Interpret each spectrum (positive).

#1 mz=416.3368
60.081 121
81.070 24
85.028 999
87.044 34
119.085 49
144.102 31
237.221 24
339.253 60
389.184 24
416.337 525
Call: Level 3: CAR 16:0;O | C23H45NO5 | [M+H]+. Retention 336 s.
Peak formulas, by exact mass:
  416.337 C23H46NO5+ (precursor)
  339.253 C20H35O4+ (C3H11NO lost)
  119.085 C9H11+
  85.028 C4H5O2+
  60.081 C3H10N+

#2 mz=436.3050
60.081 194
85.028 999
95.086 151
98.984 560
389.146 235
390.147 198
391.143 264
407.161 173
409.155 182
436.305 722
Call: Level 3: CAR 18:4;O | C25H41NO5 | [M+H]+. Retention 337 s.
Peak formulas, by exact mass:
  436.305 C25H42NO5+ (precursor)
  95.086 C7H11+
  85.028 C4H5O2+
  60.081 C3H10N+

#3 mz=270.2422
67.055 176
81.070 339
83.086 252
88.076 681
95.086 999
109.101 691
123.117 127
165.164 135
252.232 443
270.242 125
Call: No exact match. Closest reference: N-lauroylethanolamine, CCCCCCCCCCCC(=O)NCCO ([M+H]+ 244.2271), shifted by +26.0157 (+C2H2). That gives C16H31NO2 ([M+H]+). Treat the relationship as a lead only. Retention 350 s.
Peak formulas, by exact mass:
  270.242 C16H32NO2+ (precursor)
  252.232 C16H30NO+ (H2O lost)
  123.117 C9H15+
  109.101 C8H13+
  95.086 C7H11+
  88.076 C4H10NO+
  83.086 C6H11+
  81.070 C6H9+
  67.055 C5H7+

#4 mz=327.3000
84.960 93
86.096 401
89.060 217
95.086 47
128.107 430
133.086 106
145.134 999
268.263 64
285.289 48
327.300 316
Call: Ion C19H39N2O2+, likely [M+H]+ of C19H38N2O2; structure open. Confidence 0.98. Retention 358 s.
Peak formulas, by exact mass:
  327.300 C19H39N2O2+ (precursor)
  285.289 C17H37N2O+ (C2H2O lost)
  268.263 C17H34NO+ (C2H5NO lost)
  145.134 C7H17N2O+
  128.107 C7H14NO+
  95.086 C7H11+
  86.096 C5H12N+
Chance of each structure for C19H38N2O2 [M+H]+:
  CCCCCCCCCCCC(=O)NCCCCCNC(C)=O (in silico) (0.20)
  none of these (0.80)

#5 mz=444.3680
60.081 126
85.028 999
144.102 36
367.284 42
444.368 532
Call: CAR 18:0;O, C25H49NO5, [M+H]+; acylcarnitine by its class-specific fragments. Retention 358 s.
Peak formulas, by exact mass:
  444.368 C25H50NO5+ (precursor)
  367.284 C22H39O4+ (C3H11NO lost)
  85.028 C4H5O2+
  60.081 C3H10N+

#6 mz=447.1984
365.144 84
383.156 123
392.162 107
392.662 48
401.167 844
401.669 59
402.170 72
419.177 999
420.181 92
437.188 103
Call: No annotation. Retention 344 s.

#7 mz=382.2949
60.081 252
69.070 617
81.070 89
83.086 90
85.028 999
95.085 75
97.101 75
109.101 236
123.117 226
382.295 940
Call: Ion formula C22H40NO4+; adduct and structure open. Confidence 1.00. Retention 343 s.
Peak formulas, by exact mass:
  382.295 C22H40NO4+ (precursor)
  123.117 C9H15+
  109.101 C8H13+
  97.101 C7H13+
  95.085 C7H11+
  85.028 C4H5O2+
  83.086 C6H11+
  81.070 C6H9+
  69.070 C5H9+
  60.081 C3H10N+

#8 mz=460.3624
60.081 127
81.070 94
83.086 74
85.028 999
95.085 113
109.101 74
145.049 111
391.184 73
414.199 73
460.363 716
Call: CAR 18:0;O2, C25H49NO6, [M+H]+; acylcarnitine by its class-specific fragments. The places of the oxygens and of any double bond are not determined. Retention 333 s.
Peak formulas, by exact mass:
  460.363 C25H50NO6+ (precursor)
  145.049 C6H9O4+
  109.101 C8H13+
  95.085 C7H11+
  85.028 C4H5O2+
  83.086 C6H11+
  81.070 C6H9+
  60.081 C3H10N+

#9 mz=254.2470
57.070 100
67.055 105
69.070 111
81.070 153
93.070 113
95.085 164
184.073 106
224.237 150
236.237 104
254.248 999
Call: Formula only (level 4): ion C16H32NO+; adduct uncertain. Retention 338 s.
Peak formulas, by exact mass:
  254.248 C16H32NO+ (precursor)
  236.237 C16H30N+ (H2O lost)
  224.237 C15H30N+ (CH2O lost)
  95.085 C7H11+
  93.070 C7H9+
  81.070 C6H9+
  69.070 C5H9+
  67.055 C5H7+
  57.070 C4H9+

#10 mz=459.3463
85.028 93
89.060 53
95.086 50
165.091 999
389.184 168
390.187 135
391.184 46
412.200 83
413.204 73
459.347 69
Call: Ion formula C29H47O4+; adduct and structure open. Confidence 0.90. Retention 338 s.
Peak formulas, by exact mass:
  459.347 C29H47O4+ (precursor)
  165.091 C10H13O2+
  95.086 C7H11+
  85.028 C4H5O2+

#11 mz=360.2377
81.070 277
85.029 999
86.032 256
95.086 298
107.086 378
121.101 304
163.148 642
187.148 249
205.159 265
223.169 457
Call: Level 3: CAR 11:1;O2 | C18H33NO6 | [M+H]+. The places of the oxygens and of any double bond are not determined. Retention 346 s.
Peak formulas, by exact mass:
  223.169 C14H23O2+
  187.148 C14H19+
  163.148 C12H19+
  121.101 C9H13+
  107.086 C8H11+
  95.086 C7H11+
  85.029 C4H5O2+
  81.070 C6H9+

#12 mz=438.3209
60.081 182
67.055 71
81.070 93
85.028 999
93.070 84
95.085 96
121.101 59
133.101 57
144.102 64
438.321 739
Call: acylcarnitine; CAR 18:3;O; C25H43NO5; [M+H]+. Retention 350 s.
Peak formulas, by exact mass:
  438.321 C25H44NO5+ (precursor)
  144.102 C7H14NO2+
  121.101 C9H13+
  95.085 C7H11+
  93.070 C7H9+
  85.028 C4H5O2+
  81.070 C6H9+
  67.055 C5H7+
  60.081 C3H10N+

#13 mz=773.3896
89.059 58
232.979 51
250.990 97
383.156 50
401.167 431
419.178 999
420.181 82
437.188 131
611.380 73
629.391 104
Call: Unassigned. Retention 350 s.

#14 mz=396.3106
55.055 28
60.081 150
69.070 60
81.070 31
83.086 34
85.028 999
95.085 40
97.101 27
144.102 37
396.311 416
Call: Ion formula C23H42NO4+; adduct and structure open. Class: Fatty Acyls. Confidence 1.00. Retention 362 s.
Peak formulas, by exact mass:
  396.311 C23H42NO4+ (precursor)
  85.028 C4H5O2+
  69.070 C5H9+
  60.081 C3H10N+

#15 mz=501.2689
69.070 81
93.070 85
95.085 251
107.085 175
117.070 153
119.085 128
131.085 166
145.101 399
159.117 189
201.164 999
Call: Ion C25H41O10+, likely [M+H]+ of C25H40O10; structure open. Confidence 0.80. Retention 358 s.
Peak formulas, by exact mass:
  201.164 C15H21+
  159.117 C12H15+
  145.101 C11H13+
  131.085 C10H11+
  119.085 C9H11+
  117.070 C9H9+
  107.085 C8H11+
  95.085 C7H11+
  93.070 C7H9+
  69.070 C5H9+

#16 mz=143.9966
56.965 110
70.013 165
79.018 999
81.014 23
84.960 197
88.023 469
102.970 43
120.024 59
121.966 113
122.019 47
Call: No annotation. Retention 330 s.

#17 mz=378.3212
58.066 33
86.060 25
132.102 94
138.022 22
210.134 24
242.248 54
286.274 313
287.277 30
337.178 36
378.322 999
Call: Ion formula C20H44NO5+; adduct and structure open. Confidence 0.97. Retention 327 s.
Peak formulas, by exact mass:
  378.322 C20H44NO5+ (precursor)
  286.274 C17H36NO2+ (C3H8O3 lost)
  242.248 C15H32NO+
  210.134 C8H20NO5+
  132.102 C6H14NO2+
  86.060 C4H8NO+
  58.066 C3H8N+

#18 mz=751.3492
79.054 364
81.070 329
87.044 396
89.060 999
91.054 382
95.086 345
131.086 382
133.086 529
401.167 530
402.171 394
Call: Formula only (level 4): C33H51NO17, [M+NH4]+. Retention 364 s.
Peak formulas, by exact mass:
  402.171 C25H24NO4+
  401.167 C15H29O12+
  131.086 C10H11+
  95.086 C7H11+
  91.054 C7H7+
  89.060 C4H9O2+
  87.044 C4H7O2+
  81.070 C6H9+
  79.054 C6H7+

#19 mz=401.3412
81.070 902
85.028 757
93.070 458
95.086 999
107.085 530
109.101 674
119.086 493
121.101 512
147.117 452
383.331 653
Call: Ion formula C27H45O2+; adduct and structure open. Confidence 0.99. Retention 339 s.
Peak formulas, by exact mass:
  383.331 C27H43O+ (H2O lost)
  147.117 C11H15+
  121.101 C9H13+
  119.086 C9H11+
  109.101 C8H13+
  107.085 C8H11+
  95.086 C7H11+
  93.070 C7H9+
  85.028 C4H5O2+
  81.070 C6H9+

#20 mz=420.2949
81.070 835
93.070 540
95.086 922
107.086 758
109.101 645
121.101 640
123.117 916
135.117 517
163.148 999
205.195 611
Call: Ion C21H42NO7+, likely [M+NH4]+ of C21H38O7; structure open. Confidence 0.98. Retention 353 s.
Peak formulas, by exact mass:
  205.195 C15H25+
  163.148 C12H19+
  135.117 C10H15+
  123.117 C9H15+
  121.101 C9H13+
  109.101 C8H13+
  107.086 C8H11+
  95.086 C7H11+
  93.070 C7H9+
  81.070 C6H9+

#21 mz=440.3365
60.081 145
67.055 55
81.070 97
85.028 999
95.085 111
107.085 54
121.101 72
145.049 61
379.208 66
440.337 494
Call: Fragments are those of a acylcarnitine. Mass fits CAR 18:2;O, C25H45NO5, as [M+H]+. Retention 360 s.
Peak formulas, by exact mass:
  440.337 C25H46NO5+ (precursor)
  145.049 C6H9O4+
  121.101 C9H13+
  107.085 C8H11+
  95.085 C7H11+
  85.028 C4H5O2+
  81.070 C6H9+
  67.055 C5H7+
  60.081 C3H10N+

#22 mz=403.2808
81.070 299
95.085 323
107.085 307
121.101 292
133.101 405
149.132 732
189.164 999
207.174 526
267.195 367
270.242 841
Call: Ion C20H39N2O6+, likely [M+H]+ of C20H38N2O6; structure open. Class: Carboxylic acids and derivatives. Confidence 0.97. Retention 341 s.
Peak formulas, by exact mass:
  270.242 C16H32NO2+
  267.195 C16H27O3+
  207.174 C14H23O+
  189.164 C14H21+
  149.132 C11H17+
  121.101 C9H13+
  107.085 C8H11+
  95.085 C7H11+
  81.070 C6H9+
Chance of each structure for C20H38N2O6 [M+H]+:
  CC(C)CCCCCCCCCC(O)CC(=O)NCC(=O)NC(CO)C(=O)O (in silico) (0.11)
  CCCCCCCCCCCCC(O)CC(=O)NCC(=O)NC(CO)C(=O)O (in silico) (0.05)
  none of these (0.84)

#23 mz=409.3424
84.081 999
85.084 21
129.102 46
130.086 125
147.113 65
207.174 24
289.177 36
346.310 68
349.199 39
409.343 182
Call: Ion C24H45N2O3+, likely [M+H]+ of C24H44N2O3; structure open. Class: Carboxylic acids and derivatives. Confidence 0.99. Retention 363 s.
Peak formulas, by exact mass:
  409.343 C24H45N2O3+ (precursor)
  346.310 C23H40NO+ (CH5NO2 lost)
  147.113 C6H15N2O2+
  130.086 C6H12NO2+
  129.102 C6H13N2O+
  84.081 C5H10N+

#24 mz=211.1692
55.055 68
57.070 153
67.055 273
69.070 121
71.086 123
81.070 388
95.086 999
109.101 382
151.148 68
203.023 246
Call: Ion formula C13H23O2+; adduct and structure open. Confidence 0.99. Retention 355 s.
Peak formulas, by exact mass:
  151.148 C11H19+ (C2H4O2 lost)
  109.101 C8H13+
  95.086 C7H11+
  81.070 C6H9+
  71.086 C5H11+
  69.070 C5H9+
  67.055 C5H7+
  57.070 C4H9+
  55.055 C4H7+

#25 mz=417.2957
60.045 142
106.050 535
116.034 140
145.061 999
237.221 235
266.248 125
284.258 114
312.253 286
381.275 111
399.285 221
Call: Ion C21H41N2O6+, likely [M+H]+ of C21H40N2O6; structure open. Confidence 1.00. Retention 360 s.
Peak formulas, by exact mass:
  399.285 C21H39N2O5+ (H2O lost)
  381.275 C21H37N2O4+ (2 H2O lost)
  312.253 C18H34NO3+
  284.258 C17H34NO2+
  266.248 C17H32NO+
  237.221 C16H29O+
  145.061 C5H9N2O3+
  116.034 C4H6NO3+
  106.050 C3H8NO3+
  60.045 C2H6NO+
Chance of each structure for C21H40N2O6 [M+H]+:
  CCCCCCCCCCCCCC(O)CC(=O)NCC(=O)NC(CO)C(=O)O (in silico) (0.15)
  CC(C)CCCCCCCCCCC(O)CC(=O)NCC(=O)NC(CO)C(=O)O (in silico) (0.06)
  none of these (0.79)

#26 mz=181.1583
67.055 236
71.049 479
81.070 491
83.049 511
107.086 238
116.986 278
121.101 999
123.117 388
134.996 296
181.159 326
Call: Ion formula C12H21O+; adduct and structure open. Confidence 1.00. Retention 338 s.
Peak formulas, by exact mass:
  181.159 C12H21O+ (precursor)
  123.117 C9H15+ (C3H6O lost)
  121.101 C9H13+ (C3H8O lost)
  107.086 C8H11+ (C4H10O lost)
  83.049 C5H7O+ (C7H14 lost)
  81.070 C6H9+
  71.049 C4H7O+
  67.055 C5H7+

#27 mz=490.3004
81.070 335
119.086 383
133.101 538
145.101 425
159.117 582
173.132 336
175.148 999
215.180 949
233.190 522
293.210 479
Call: Ion C24H44NO9+, likely [M+NH4]+ of C24H40O9; structure open. Confidence 0.97. Retention 341 s.
Peak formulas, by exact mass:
  293.210 C18H29O3+
  233.190 C16H25O+
  215.180 C16H23+
  175.148 C13H19+
  173.132 C13H17+
  159.117 C12H15+
  145.101 C11H13+
  119.086 C9H11+
  81.070 C6H9+

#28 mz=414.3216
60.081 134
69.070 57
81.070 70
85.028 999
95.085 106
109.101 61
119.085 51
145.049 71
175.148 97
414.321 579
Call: CAR 16:1;O, C23H43NO5, [M+H]+; acylcarnitine by its class-specific fragments. Only the carbons, unsaturation and extra oxygens of the chain are known. Retention 348 s.
Peak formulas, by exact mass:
  414.321 C23H44NO5+ (precursor)
  175.148 C13H19+
  145.049 C6H9O4+
  119.085 C9H11+
  109.101 C8H13+
  95.085 C7H11+
  85.028 C4H5O2+
  81.070 C6H9+
  69.070 C5H9+
  60.081 C3H10N+

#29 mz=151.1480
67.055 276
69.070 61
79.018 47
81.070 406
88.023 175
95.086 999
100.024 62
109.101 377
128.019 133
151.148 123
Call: Ion formula C11H19+; adduct and structure open. Confidence 1.00. Retention 354 s.
Peak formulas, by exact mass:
  151.148 C11H19+ (precursor)
  109.101 C8H13+ (C3H6 lost)
  95.086 C7H11+ (C4H8 lost)
  81.070 C6H9+ (C5H10 lost)
  69.070 C5H9+ (C6H10 lost)
  67.055 C5H7+ (C6H12 lost)

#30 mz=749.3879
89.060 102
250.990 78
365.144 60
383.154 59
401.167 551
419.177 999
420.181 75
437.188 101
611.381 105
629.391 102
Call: Unknown. Retention 351 s.

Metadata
Organism: Homo sapiens
MS platform: Q Exactive
Study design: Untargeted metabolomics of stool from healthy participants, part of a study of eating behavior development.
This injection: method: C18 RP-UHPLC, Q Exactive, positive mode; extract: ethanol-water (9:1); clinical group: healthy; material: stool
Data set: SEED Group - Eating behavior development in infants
